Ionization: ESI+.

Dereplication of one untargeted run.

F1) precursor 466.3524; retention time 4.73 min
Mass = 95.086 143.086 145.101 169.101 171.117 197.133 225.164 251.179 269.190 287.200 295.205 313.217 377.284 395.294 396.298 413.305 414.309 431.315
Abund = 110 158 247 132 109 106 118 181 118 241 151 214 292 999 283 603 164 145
ann = [C7H11+] [C11H11+] [C11H13+] [C13H13+] [C13H15+] [C15H17+] [C17H21+] [C19H23+] - - - - [C27H37O+] [C27H39O2+] - [C27H41O3+] - [C27H43O4+]
Assignment: Likely formula C27H44O5 ([M+NH4]+, ion C27H48NO5+). Likely class: Steroids and steroid derivatives. Confidence 0.98.
Candidates for C27H44O5 [M+NH4]+, with the chance of each: 3alpha,12alpha-Dihydroxy-7-oxo-5beta-cholestan-26-oic acid, CC(CCCC(C)C1CCC2C3C(=O)CC4CC(O)CCC4(C)C3CC(O)C12C)C(=O)O (0.15) | CC1(C)CCC(C(C)(O)C2CCC3(O)C4=CCC5CC(O)C(O)CC5(C)C4CCC23C)O1 (0.04) | none of these (0.81)

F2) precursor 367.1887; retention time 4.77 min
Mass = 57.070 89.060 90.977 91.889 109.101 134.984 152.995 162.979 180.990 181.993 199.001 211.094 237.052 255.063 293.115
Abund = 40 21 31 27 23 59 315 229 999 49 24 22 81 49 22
ann = [C4H9+] - - - - [C3H4O4P+] [C3H6O5P+] [C4H4O5P+] [C4H6O6P+] - - - [C8H14O6P+] [C8H16O7P+] -
Assignment: Likely formula C16H31O7P ([M+H]+, ion C16H32O7P+). Likely class: Organic phosphonic acids and derivatives. Confidence 0.93.
Candidates for C16H31O7P [M+H]+, with the chance of each: CCCCOC(=O)CC(C(=O)O)P(=O)(OCCCC)OCCCC (in silico) (0.07) | CCCCOC(=O)CC(C(=O)OCCCC)P(=O)(OCC)OCC (in silico) (0.05) | none of these (0.88)

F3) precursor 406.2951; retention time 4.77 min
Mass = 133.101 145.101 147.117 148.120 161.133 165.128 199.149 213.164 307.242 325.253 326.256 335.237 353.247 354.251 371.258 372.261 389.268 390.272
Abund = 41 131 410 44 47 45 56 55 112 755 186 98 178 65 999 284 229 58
ann = [C10H13+] [C11H13+] [C11H15+] - [C12H17+] [C11H17O+] [C15H19+] [C16H21+] [C23H31+] [C23H33O+] - [C24H31O+] [C24H33O2+] - [C24H35O3+] - [C24H37O4+] -
Assignment: The ion is C24H40NO4+. Likely class: Steroids and steroid derivatives. Confidence 1.00.

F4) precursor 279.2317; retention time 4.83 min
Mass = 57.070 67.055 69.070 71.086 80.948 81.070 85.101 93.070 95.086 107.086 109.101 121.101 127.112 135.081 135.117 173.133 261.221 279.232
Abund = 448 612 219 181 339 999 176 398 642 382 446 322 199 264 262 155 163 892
ann = [C4H9+] [C5H7+] [C5H9+] [C5H11+] - [C6H9+] [C6H13+] [C7H9+] [C7H11+] [C8H11+] [C8H13+] [C9H13+] [C8H15O+] [C9H11O+] [C10H15+] - [C18H29O+] [C18H31O2+ (precursor)]
Assignment: The ion is C18H31O2+. Likely class: Fatty Acyls. Confidence 1.00.

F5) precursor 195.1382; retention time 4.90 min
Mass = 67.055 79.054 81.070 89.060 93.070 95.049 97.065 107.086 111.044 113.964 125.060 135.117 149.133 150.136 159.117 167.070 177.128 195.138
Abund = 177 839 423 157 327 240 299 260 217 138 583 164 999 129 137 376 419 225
ann = [C5H7+] [C6H7+] [C6H9+] - [C7H9+] [C6H7O+] [C6H9O+] [C8H11+] [C6H7O2+] - [C7H9O2+] [C10H15+] [C11H17+] - [C12H15+] - [C12H17O+] [C12H19O2+ (precursor)]
Assignment: The ion is C12H19O2+. Likely class: Lactones. Confidence 0.99.

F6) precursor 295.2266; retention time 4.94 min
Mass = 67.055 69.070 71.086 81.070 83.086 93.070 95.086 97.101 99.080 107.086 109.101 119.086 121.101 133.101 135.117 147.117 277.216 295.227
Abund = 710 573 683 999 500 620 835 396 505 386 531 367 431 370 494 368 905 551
ann = [C5H7+] [C5H9+] [C5H11+] [C6H9+] [C6H11+] [C7H9+] [C7H11+] [C7H13+] [C6H11O+] [C8H11+] [C8H13+] [C9H11+] [C9H13+] [C10H13+] [C10H15+] [C11H15+] [C18H29O2+] [C18H31O3+ (precursor)]
Assignment: The ion is C18H31O3+. Confidence 1.00.

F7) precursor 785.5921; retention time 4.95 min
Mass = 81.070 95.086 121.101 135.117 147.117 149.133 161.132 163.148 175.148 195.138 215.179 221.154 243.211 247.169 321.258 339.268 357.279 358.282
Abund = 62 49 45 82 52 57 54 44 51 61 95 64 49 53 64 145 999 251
ann = [C6H9+] [C7H11+] [C9H13+] [C10H15+] [C11H15+] [C11H17+] [C12H17+] [C12H19+] [C13H19+] [C12H19O2+] [C16H23+] [C14H21O2+] [C18H27+] [C16H23O2+] [C24H33+] [C24H35O+] [C24H37O2+] -
Assignment: The ion is C48H81O8+. Likely class: Steroids and steroid derivatives. Confidence 1.00.
Candidates for C24H40O4 [2M+H]+, with the chance of each: Deoxycholic acid, CC(CCC(=O)O)C1CCC2C3CCC4CC(O)CCC4(C)C3CC(O)C12C (0.30) | ChenoDeoxyCholic acid, CC(CCC(=O)O)C1CCC2C3C(O)CC4CC(O)CCC4(C)C3CCC12C (0.13) | Hyodeoxycholic acid, CC(CCC(=O)O)C1CCC2C3CC(O)C4CC(O)CCC4(C)C3CCC12C (0.05) | CC(CCC(=O)O)C1CCC2C3CCC4CC(O)CCC4(C)C3C(O)CC12C (0.04) | 1beta,3alpha-Dihydroxy-5beta-cholan-24-oic Acid, CC(CCC(=O)O)C1CCC2C3CCC4CC(O)CC(O)C4(C)C3CCC12C (0.03) | none of these (0.45)

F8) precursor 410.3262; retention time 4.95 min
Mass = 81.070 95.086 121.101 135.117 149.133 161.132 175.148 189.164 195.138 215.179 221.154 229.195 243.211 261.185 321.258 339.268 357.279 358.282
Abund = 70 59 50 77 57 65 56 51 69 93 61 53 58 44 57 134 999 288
ann = [C6H9+] [C7H11+] [C9H13+] [C10H15+] [C11H17+] [C12H17+] [C13H19+] [C14H21+] [C12H19O2+] [C16H23+] [C14H21O2+] - - - [C24H33+] [C24H35O+] [C24H37O2+] -
Assignment: C24H40O4, seen as [M+NH4]+. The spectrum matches Deoxycholic acid, C1CC2C(CC(O)C3(C)C(C(C)CCC(=O)O)CCC23)C2(C)CCC(O)CC12 (MSI level 2). The spectrum does not separate it from ChenoDeoxyCholic acid (CC(CCC(=O)O)C1CCC2C3C(O)CC4CC(O)CCC4(C)C3CCC12C). Class: Steroids and steroid derivatives.

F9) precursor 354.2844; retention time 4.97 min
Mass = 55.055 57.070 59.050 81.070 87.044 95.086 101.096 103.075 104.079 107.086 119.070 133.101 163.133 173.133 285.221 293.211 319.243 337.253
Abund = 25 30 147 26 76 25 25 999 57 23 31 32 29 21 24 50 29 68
ann = - - [C3H7O+] - [C4H7O2+] - - [C5H11O2+] - - - - - - - - - -
Assignment: Likely formula C17H36O6 ([M+NH4]+, ion C17H40NO6+). Likely class: Organooxygen compounds. Confidence 0.91.
Candidates for C17H36O6 [M+NH4]+, with the chance of each: CCCCOCCOCCOCOCCOCCOCCCC (0.42) | none of these (0.58)

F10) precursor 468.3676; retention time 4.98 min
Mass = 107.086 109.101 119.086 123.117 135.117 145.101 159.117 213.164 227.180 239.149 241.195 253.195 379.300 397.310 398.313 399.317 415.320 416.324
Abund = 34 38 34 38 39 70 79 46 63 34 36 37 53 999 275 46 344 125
ann = [C8H11+] [C8H13+] [C9H11+] [C9H15+] [C10H15+] [C11H13+] [C12H15+] [C16H21+] [C17H23+] - [C18H25+] [C19H25+] [C27H39O+] [C27H41O2+] - - [C27H43O3+] -
Assignment: Formula C27H46O5, ion [M+NH4]+. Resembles trihydroxycholestanoic acid (CC(CCCC(C)C1CCC2C3C(O)CC4CC(O)CCC4(C)C3CC(O)C12C)C(=O)O) but not peak for peak; possibly an isomer. (Lipids and lipid-like molecules > Steroids and steroid derivatives)

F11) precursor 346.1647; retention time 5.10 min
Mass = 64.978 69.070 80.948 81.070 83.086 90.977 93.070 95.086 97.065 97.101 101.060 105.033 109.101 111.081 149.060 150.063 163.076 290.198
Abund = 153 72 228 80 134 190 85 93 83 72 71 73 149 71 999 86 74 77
ann = - [C5H9+] - [C6H9+] [C6H11+] - [C7H9+] [C7H11+] [C6H9O+] [C7H13+] [C5H9O2+] [C7H5O+] [C8H13+] [C7H11O+] [C9H9O2+] - [C10H11O2+] -
Assignment: Likely formula C19H20O5 ([M+NH4]+, ion C19H24NO5+). Confidence 0.91.
Candidates for C19H20O5 [M+NH4]+, with the chance of each: 3-(2-benzoyloxyethoxy)propyl benzoate, O=C(OCCCOCCOC(=O)c1ccccc1)c1ccccc1 (0.16) | 2-(2-benzoyloxypropoxy)ethyl benzoate, CC(COCCOC(=O)c1ccccc1)OC(=O)c1ccccc1 (0.08) | none of these (0.76)

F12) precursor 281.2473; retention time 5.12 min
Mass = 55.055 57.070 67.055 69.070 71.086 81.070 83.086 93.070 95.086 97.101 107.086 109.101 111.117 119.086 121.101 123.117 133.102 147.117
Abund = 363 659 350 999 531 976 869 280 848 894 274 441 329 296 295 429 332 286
ann = [C4H7+] [C4H9+] [C5H7+] [C5H9+] [C5H11+] [C6H9+] [C6H11+] [C7H9+] [C7H11+] [C7H13+] [C8H11+] [C8H13+] [C8H15+] [C9H11+] [C9H13+] [C9H15+] [C10H13+] [C11H15+]
Assignment: The ion is C18H33O2+. Likely class: Fatty Acyls. Confidence 1.00.

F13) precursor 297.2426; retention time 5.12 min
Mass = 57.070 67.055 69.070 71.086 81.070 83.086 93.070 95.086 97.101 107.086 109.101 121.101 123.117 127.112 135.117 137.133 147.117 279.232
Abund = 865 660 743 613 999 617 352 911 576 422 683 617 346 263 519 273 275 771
ann = [C4H9+] [C5H7+] [C5H9+] [C5H11+] [C6H9+] [C6H11+] [C7H9+] [C7H11+] [C7H13+] [C8H11+] [C8H13+] [C9H13+] [C9H15+] [C8H15O+] [C10H15+] [C10H17+] [C11H15+] [C18H31O2+]
Assignment: The ion is C18H33O3+. Confidence 1.00.

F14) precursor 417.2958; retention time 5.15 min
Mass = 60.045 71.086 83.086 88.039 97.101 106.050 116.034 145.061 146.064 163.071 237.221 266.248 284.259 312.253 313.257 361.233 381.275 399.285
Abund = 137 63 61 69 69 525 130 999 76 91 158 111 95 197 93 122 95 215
ann = [C2H6NO+] [C5H11+] [C6H11+] [C3H6NO2+] [C7H13+] [C3H8NO3+] [C4H6NO3+] [C5H9N2O3+] - [C5H11N2O4+] [C16H29O+] [C17H32NO+] [C17H34NO2+] [C18H34NO3+] - [C17H33N2O6+] [C21H37N2O4+] [C21H39N2O5+]
Assignment: Likely formula C21H40N2O6 ([M+H]+, ion C21H41N2O6+). Likely class: Carboxylic acids and derivatives. Confidence 0.99.
Candidates for C21H40N2O6 [M+H]+, with the chance of each: CCCCCCCCCCCCCC(O)CC(=O)NCC(=O)NC(CO)C(=O)O (in silico) (0.15) | CC(C)CCCCCCCCCCC(O)CC(=O)NCC(=O)NC(CO)C(=O)O (in silico) (0.06) | none of these (0.79)

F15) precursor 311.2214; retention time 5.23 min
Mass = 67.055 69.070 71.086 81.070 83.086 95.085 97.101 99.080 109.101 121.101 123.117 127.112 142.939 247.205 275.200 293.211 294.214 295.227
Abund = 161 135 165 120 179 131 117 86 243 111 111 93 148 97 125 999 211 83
ann = [C5H7+] [C5H9+] [C5H11+] [C6H9+] [C6H11+] [C7H11+] [C7H13+] [C6H11O+] [C8H13+] [C9H13+] [C9H15+] [C8H15O+] - [C17H27O+] [C18H27O2+] [C18H29O3+] - -
Assignment: Likely formula C18H30O4 ([M+H]+, ion C18H31O4+). Confidence 0.70.

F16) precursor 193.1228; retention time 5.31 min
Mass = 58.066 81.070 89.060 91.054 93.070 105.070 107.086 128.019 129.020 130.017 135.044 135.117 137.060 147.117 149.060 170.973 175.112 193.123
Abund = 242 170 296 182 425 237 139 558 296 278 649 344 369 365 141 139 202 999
ann = - [C6H9+] - [C7H7+] [C7H9+] [C8H9+] [C8H11+] - - - [C8H7O2+] [C10H15+] [C8H9O2+] [C11H15+] [C9H9O2+] - [C12H15O+] [C12H17O2+ (precursor)]
Assignment: Likely formula C12H16O2 ([M+H]+, ion C12H17O2+). Confidence 0.91.
Candidates for C12H16O2 [M+H]+, with the chance of each: Senkyunolide A, CCCCC1OC(=O)C2=C1CCC=C2 (0.14) | ibufenac, CC(C)Cc1ccc(CC(=O)O)cc1 (0.07) | 4-oxatetracyclo[5.5.1.02,6.08,12]tridecan-3-one, O=C1OCC2C3CC(C4CCCC34)C12 (0.05) | none of these (0.74)

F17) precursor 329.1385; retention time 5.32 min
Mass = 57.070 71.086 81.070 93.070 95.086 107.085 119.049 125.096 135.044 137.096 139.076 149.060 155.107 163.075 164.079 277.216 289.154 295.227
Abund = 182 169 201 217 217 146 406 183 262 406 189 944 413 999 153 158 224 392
ann = [C4H9+] [C5H11+] [C6H9+] [C7H9+] [C7H11+] [C8H11+] [C8H7O+] [C8H13O+] [C8H7O2+] [C9H13O+] [C8H11O2+] [C9H9O2+] [C9H15O2+] [C10H11O2+] - - - -
Assignment: Likely formula C19H20O5 ([M+H]+, ion C19H21O5+). Confidence 0.90.
Candidates for C19H20O5 [M+H]+, with the chance of each: 2-(2-benzoyloxyethoxy)ethyl 4-methylbenzoate, Cc1ccc(C(=O)OCCOCCOC(=O)c2ccccc2)cc1 (0.18) | none of these (0.82)

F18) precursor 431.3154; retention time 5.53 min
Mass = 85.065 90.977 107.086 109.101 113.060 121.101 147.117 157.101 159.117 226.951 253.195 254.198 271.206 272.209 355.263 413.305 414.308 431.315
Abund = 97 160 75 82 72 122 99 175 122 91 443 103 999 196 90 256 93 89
ann = - - [C8H11+] [C8H13+] - [C9H13+] [C11H15+] [C12H13+] [C12H15+] - [C19H25+] - [C19H27O+] - - - - [C27H43O4+ (precursor)]
Assignment: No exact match. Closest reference: diosgenin, CC1CCC2(OC1)OC1CC3C4CC=C5CC(O)CCC5(C)C4CCC3(C)C1C2C ([M+H]+ 415.3207), shifted by +15.9949 (+O). Ion C27H43O4+, neutral C27H42O4. The formula is firmer than the structure.

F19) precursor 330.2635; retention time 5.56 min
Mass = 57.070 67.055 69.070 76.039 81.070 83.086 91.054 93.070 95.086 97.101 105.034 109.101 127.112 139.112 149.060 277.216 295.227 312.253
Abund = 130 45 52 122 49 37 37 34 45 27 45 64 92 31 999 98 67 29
ann = [C4H9+] [C5H7+] [C5H9+] [C2H6NO2+] [C6H9+] - - - [C7H11+] - [C7H5O+] [C8H13+] [C8H15O+] - [C9H9O2+] [C18H29O2+] [C18H31O3+] -
Assignment: The ion is C18H36NO4+. Confidence 0.99.

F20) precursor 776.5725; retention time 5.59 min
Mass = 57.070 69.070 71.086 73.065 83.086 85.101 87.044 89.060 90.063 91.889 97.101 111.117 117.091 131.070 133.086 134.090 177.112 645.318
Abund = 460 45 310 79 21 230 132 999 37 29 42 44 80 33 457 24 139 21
ann = [C4H9+] [C5H9+] [C5H11+] [C4H9O+] - [C6H13+] [C4H7O2+] [C4H9O2+] - - [C7H13+] [C8H15+] [C6H13O2+] - [C6H13O3+] - [C8H17O4+] -
Assignment: Likely formula C38H78O14 ([M+NH4]+, ion C38H82NO14+). Likely class: Organooxygen compounds. Confidence 0.93.
Candidates for C38H78O14 [M+NH4]+, with the chance of each: CCCCCCCCCCCCOCCOCCOCCOCCOCCOCCOCCOCCOCCOCCOCCOCCOCCO (0.47) | none of these (0.53)

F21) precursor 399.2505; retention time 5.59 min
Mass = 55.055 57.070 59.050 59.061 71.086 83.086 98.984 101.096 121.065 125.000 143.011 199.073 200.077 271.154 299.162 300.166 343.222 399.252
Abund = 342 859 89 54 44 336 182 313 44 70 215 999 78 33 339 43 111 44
ann = [C4H7+] [C4H9+ (piece *CCCC)] [C3H7O+] - [C5H11+] [C6H11+] [H4O4P+] [C6H13O+ (piece *CCOCCCC)] [C8H9O+] [C2H6O4P+] [C2H8O5P+] [C6H16O5P+] - - [C12H28O6P+ (piece *OP(=O)(OCCOCCCC)OCCOCCCC)] - - [C18H40O7P+ (precursor)]
Assignment: Best structure, with high confidence: Tri(butoxyethyl)phosphate, CCCCOCCOP(=O)(OCCOCCCC)OCCOCCCC (C18H39O7P, [M+H]+). Likely class: Organic phosphoric acids and derivatives. Confidence 0.96.
Candidates for C18H39O7P [M+H]+, with the chance of each: Tri(butoxyethyl)phosphate, CCCCOCCOP(=O)(OCCOCCCC)OCCOCCCC (0.96) | none of these (0.04)

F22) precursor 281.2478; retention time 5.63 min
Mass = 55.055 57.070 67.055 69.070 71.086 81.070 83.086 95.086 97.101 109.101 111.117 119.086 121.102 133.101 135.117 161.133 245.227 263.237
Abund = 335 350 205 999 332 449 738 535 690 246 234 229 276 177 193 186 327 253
ann = [C4H7+] [C4H9+] [C5H7+] [C5H9+] [C5H11+] [C6H9+] [C6H11+] [C7H11+] [C7H13+] [C8H13+] [C8H15+] [C9H11+] [C9H13+] [C10H13+] [C10H15+] - [C18H29+] [C18H31O+]
Assignment: The ion is C18H33O2+. Likely class: Fatty Acyls. Confidence 1.00.

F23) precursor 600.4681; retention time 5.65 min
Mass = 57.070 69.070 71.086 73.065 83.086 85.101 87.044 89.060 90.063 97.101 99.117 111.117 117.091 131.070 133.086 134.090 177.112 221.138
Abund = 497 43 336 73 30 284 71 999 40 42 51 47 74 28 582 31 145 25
ann = [C4H9+] [C5H9+] [C5H11+] [C4H9O+] [C6H11+] [C6H13+] [C4H7O2+] [C4H9O2+] - [C7H13+] [C7H15+] [C8H15+] [C6H13O2+] [C6H11O3+] [C6H13O3+] - [C8H17O4+] [C10H21O5+]
Assignment: C30H62O10, seen as [M+NH4]+. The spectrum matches Polidocanol, CCCCCCCCCCCCOCCOCCOCCOCCOCCOCCOCCOCCOCCO (MSI level 2). The spectrum does not place double bonds or branches. Belongs to Organooxygen compounds.

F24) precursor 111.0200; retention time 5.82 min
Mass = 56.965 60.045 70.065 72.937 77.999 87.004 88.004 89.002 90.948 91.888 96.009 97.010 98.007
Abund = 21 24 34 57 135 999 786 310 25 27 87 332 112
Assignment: Unknown.

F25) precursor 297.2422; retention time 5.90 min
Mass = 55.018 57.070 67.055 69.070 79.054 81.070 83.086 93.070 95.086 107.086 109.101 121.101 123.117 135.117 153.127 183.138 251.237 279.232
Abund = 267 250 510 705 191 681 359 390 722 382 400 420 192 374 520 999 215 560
ann = [C3H3O+] [C4H9+] [C5H7+] [C5H9+] [C6H7+] [C6H9+] [C6H11+] [C7H9+] [C7H11+] [C8H11+] [C8H13+] [C9H13+] [C9H15+] [C10H15+] [C10H17O+] [C11H19O2+] [C17H31O+] [C18H31O2+]
Assignment: The ion is C18H33O3+. Confidence 1.00.

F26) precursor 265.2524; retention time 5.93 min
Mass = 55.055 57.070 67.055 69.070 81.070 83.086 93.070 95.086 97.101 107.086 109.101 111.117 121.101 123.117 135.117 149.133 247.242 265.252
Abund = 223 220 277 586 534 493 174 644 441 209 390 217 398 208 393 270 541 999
ann = [C4H7+] [C4H9+] [C5H7+] [C5H9+] [C6H9+] [C6H11+] [C7H9+] [C7H11+] [C7H13+] [C8H11+] [C8H13+] [C8H15+] [C9H13+] [C9H15+] [C10H15+] [C11H17+] [C18H31+] [C18H33O+ (precursor)]
Assignment: The ion is C18H33O+. Likely class: Fatty Acyls. Confidence 1.00.

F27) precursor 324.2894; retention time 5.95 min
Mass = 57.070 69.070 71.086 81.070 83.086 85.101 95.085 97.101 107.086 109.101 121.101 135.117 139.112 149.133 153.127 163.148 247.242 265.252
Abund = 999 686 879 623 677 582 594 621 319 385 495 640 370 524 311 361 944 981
ann = [C4H9+] [C5H9+] [C5H11+] [C6H9+] [C6H11+] [C6H13+] [C7H11+] [C7H13+] [C8H11+] [C8H13+] [C9H13+] [C10H15+] [C9H15O+] [C11H17+] [C10H17O+] [C12H19+] [C18H31+] [C18H33O+]
Assignment: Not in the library, but it fragments like FA 18:1 amide offset by +42.0106 = +C2H2O. That gives C20H37NO2 ([M+H]+). Reads as an acetyl group added. Treat the relationship as a lead only.

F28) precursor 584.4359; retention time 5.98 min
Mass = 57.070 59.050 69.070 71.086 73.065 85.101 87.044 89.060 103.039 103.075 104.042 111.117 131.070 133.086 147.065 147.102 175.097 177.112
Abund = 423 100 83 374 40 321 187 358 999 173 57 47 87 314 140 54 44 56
ann = [C4H9+] [C3H7O+] [C5H9+] [C5H11+] [C4H9O+] [C6H13+] [C4H7O2+] [C4H9O2+] [C4H7O3+] [C5H11O2+] - [C8H15+] [C6H11O3+] [C6H13O3+] [C6H11O4+] [C7H15O3+] [C8H15O4+] [C8H17O4+]
Assignment: Likely formula C29H58O10 ([M+NH4]+, ion C29H62NO10+). Likely class: Carboxylic acids and derivatives. Confidence 0.99.
Candidates for C29H58O10 [M+NH4]+, with the chance of each: CCCCCCCCCCCCCOCCOCCOCCOCCOCCOCCOCCOCC(=O)O (0.50) | none of these (0.50)

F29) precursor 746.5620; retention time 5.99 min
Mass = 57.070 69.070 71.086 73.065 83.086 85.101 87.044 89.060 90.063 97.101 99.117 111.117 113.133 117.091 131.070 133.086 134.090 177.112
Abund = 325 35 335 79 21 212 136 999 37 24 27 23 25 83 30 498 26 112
ann = [C4H9+] - [C5H11+] [C4H9O+] - [C6H13+] [C4H7O2+] [C4H9O2+] - - - - - [C6H13O2+] - [C6H13O3+] - [C8H17O4+]
Assignment: Likely formula C37H76O13 ([M+NH4]+, ion C37H80NO13+). Likely class: Organooxygen compounds. Confidence 0.98.
Candidates for C37H76O13 [M+NH4]+, with the chance of each: CCCCCCCCCCCCCOCCOCCOCCOCCOCCOCCOCCOCCOCCOCCOCCOCCO (0.30) | CC(C)CCCCCCCCCCOCCOCCOCCOCCOCCOCCOCCOCCOCCOCCOCCOCCO (0.06) | none of these (0.64)
